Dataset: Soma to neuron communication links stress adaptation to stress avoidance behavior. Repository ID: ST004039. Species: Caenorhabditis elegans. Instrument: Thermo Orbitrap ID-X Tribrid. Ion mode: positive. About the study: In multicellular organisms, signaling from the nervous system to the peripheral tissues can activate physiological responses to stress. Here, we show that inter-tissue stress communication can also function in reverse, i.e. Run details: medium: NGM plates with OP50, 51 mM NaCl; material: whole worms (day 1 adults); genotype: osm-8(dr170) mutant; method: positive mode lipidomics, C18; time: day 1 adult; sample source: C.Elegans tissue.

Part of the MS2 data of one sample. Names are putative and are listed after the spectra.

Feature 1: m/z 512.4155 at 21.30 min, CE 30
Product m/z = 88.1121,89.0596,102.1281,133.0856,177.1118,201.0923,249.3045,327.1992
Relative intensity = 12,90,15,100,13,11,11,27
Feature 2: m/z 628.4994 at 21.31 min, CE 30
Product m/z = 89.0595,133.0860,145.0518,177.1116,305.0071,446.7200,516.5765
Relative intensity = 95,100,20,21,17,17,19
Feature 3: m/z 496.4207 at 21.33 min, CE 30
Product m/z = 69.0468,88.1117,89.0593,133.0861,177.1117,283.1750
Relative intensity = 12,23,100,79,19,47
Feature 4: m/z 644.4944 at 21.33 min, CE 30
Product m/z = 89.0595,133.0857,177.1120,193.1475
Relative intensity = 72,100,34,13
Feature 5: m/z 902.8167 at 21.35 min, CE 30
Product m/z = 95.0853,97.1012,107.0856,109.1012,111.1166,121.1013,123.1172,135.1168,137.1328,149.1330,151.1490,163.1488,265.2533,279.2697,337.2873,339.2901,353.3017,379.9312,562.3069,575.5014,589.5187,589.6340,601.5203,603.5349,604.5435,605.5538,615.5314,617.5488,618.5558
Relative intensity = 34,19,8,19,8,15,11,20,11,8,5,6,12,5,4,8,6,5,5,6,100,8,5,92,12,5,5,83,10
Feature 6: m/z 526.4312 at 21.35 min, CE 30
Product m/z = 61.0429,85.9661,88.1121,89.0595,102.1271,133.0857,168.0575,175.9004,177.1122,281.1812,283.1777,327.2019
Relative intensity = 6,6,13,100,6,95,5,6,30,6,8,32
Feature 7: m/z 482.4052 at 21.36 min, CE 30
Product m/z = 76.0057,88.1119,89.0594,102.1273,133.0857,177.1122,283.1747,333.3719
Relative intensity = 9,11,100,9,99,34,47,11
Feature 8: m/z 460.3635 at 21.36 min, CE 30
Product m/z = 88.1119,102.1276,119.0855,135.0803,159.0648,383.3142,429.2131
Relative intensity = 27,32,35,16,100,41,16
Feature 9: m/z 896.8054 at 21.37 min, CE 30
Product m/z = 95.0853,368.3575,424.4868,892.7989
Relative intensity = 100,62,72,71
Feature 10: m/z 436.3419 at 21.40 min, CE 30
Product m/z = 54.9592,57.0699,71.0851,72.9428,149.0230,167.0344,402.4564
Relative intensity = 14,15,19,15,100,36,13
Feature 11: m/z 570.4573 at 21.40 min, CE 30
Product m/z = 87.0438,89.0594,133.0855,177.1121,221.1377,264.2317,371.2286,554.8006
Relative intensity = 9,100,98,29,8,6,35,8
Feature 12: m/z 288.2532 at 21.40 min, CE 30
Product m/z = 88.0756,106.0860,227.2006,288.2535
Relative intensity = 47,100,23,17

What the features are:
1 (512.4155): C26H58NO8+; most likely C26H54O8 as [M+NH4]+. No structure assigned. Class: Organooxygen compounds.
Candidates for C26H54O8 [M+NH4]+, with the chance of each: Dodecylheptaglycol, CCCCCCCCCCCCOCCOCCOCCOCCOCCOCCOCCO 30%; CCCCCCCCCCC(C)OCCOCCOCCOCCOCCOCCOCCO (in silico) 5%; other 65%
Peak assignments: m/z 89.0596 C4H9O2+; m/z 133.0856 C6H13O3+; m/z 177.1118 C8H17O4+
2 (628.4994): Composition C32H70NO10+; not identified further. Class: Organooxygen compounds.
Peak assignments: m/z 89.0595 C4H9O2+; m/z 133.0860 C6H13O3+; m/z 177.1116 C8H17O4+
3 (496.4207): Composition C26H58NO7+; not identified further. Class: Organooxygen compounds.
Peak assignments: m/z 283.1750 C12H27O7+
4 (644.4944): C32H70NO11+; most likely C32H66O11 as [M+NH4]+. No structure assigned. Class: Organooxygen compounds.
Candidates for C32H66O11 [M+NH4]+, with the chance of each: CCCCCCCCCCCCOCCOCCOCCOCCOCCOCCOCCOCCOCCOCCO 45%; CCCCCCCCCCCCC(O)COCCOCCOCCOCCOCCOCCOCCOCCOCCO 3%; other 52%
Peak assignments: m/z 89.0595 C4H9O2+; m/z 133.0857 C6H13O3+; m/z 177.1120 C8H17O4+
5 (902.8167): [M+NH4]+ of TG 54:3, C57H104O6 (rule-based lipid annotation).
Peak assignments: m/z 95.0853 C7H11+; m/z 97.1012 C7H13+; m/z 107.0856 C8H11+; m/z 109.1012 C8H13+; m/z 111.1166 C8H15+; m/z 121.1013 C9H13+; m/z 123.1172 C9H15+; m/z 135.1168 C10H15+; m/z 137.1328 C10H17+; m/z 149.1330 C11H17+; m/z 163.1488 C12H19+; m/z 575.5014 C37H67O4+; m/z 589.5187 C38H69O4+; m/z 603.5349 C39H71O4+; m/z 617.5488 C40H73O4+; m/z 618.5558 C40H74O4+•
6 (526.4312): C27H60NO8+; most likely C27H56O8 as [M+NH4]+. No structure assigned. Class: Organooxygen compounds.
Candidates for C27H56O8 [M+NH4]+, with the chance of each: CCCCCCCCCCCCCOCCOCCOCCOCCOCCOCCOCCO 19%; CCCCCCCCCCCC(C)OCCOCCOCCOCCOCCOCCOCCO (in silico) 10%; other 71%
7 (482.4052): C25H56NO7+; most likely C25H52O7 as [M+NH4]+. No structure assigned. Class: Organooxygen compounds.
Candidates for C25H52O7 [M+NH4]+, with the chance of each: CCCCCCCCCCCCCOCCOCCOCCOCCOCCOCCO 28%; CCCCCCCCCCCC(C)OCCOCCOCCOCCOCCOCCO (in silico) 6%; other 66%
Peak assignments: m/z 283.1747 C12H27O7+
8 (460.3635): Composition C25H50NO6+; not identified further.
Peak assignments: m/z 119.0855 C9H11+; m/z 135.0803 C9H11O+; m/z 159.0648 C7H11O4+; m/z 383.3142 C23H43O4+ (C2H7NO2 lost)
9 (896.8054): Composition C56H107NNaO5+; not identified further. Another ion of the same compound would help confirm this.
Peak assignments: m/z 95.0853 C7H11+; m/z 424.4868 C29H62N+
10 (436.3419): C26H46NO4+; most likely C26H42O4 as [M+NH4]+. No structure assigned. Class: Benzene and substituted derivatives.
Candidates for C26H42O4 [M+NH4]+, with the chance of each: Dinonyl phthalate, CCCCCCCCCOC(=O)c1ccccc1C(=O)OCCCCCCCCC 11%; Octyl decyl phthalate, CCCCCCCCCCOC(=O)c1ccccc1C(=O)OCCCCCCCC 5%; 1-O-heptyl 2-O-undecyl benzene-1,2-dicarboxylate, CCCCCCCCCCCOC(=O)c1ccccc1C(=O)OCCCCCCC 4%; bis(2-ethylheptyl) benzene-1,2-dicarboxylate, CCCCCC(CC)COC(=O)c1ccccc1C(=O)OCC(CC)CCCCC 3%; other 77%
Peak assignments: m/z 57.0699 C4H9+; m/z 71.0851 C5H11+; m/z 149.0230 C8H5O3+; m/z 167.0344 C8H7O4+
11 (570.4573): C29H64NO9+; most likely C29H60O9 as [M+NH4]+. No structure assigned. Class: Organooxygen compounds.
Candidates for C29H60O9 [M+NH4]+, with the chance of each: CCCCCCCCCCCC(C)OCCOCCOCCOCCOCCOCCOCCOCCO 26%; CCCCCCCCCCCCCOCCOCCOCCOCCOCCOCCOCCOCCO 14%; CCCCCCCCCCC(CC)OCCOCCOCCOCCOCCOCCOCCOCCO (in silico) 4%; CCCCCCC(CCCCCC)OCCOCCOCCOCCOCCOCCOCCOCCO (in silico) 3%; other 53%
Peak assignments: m/z 87.0438 C4H7O2+; m/z 89.0594 C4H9O2+; m/z 133.0855 C6H13O3+; m/z 177.1121 C8H17O4+; m/z 221.1377 C10H21O5+; m/z 264.2317 C17H30NO+
12 (288.2532): Lauryl diethanolamide, CCCCCCCCCCCC(=O)N(CCO)CCO or a close isomer (C16H33NO3, [M+H]+). Class: Fatty Acyls.
Candidates for C16H33NO3 [M+H]+, with the chance of each: Lauryl diethanolamide, CCCCCCCCCCCC(=O)N(CCO)CCO 16%; other 84%
Peak assignments: m/z 88.0756 C4H10NO+; m/z 106.0860 C4H12NO2+; m/z 227.2006 C14H27O2+ (C2H7NO lost); m/z 288.2535 C16H34NO3+ (precursor)
